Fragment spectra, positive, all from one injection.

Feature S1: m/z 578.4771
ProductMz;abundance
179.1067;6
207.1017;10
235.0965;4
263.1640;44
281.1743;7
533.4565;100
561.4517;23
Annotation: Fragment formulas: 561.4517 C35H61O5+, 533.4565 C34H61O4+, 263.1640 C16H23O3+. Ion C35H64NO5+, likely [M+NH4]+ of C35H60O5; structure open. Eluted at 7.6 min.

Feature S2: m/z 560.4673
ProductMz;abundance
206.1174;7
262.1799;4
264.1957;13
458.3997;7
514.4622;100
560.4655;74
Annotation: Assigned ions: 514.4622 C34H60NO2+, 264.1957 C16H26NO2+. Tentative composition C35H62NO4+. Eluted at 7.6 min.

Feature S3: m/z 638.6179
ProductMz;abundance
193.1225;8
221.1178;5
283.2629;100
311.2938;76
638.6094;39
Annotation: Unknown. Eluted at 7.6 min.

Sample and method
Organism or sample type: Amycolatopsis
Acquired on: Q-Exactive
Study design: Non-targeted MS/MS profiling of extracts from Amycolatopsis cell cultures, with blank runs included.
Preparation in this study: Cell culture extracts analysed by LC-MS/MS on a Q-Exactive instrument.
Method: Q-Exactive LC-MS/MS
Material: cell culture extract
Title: Amycolatopsis Extracts
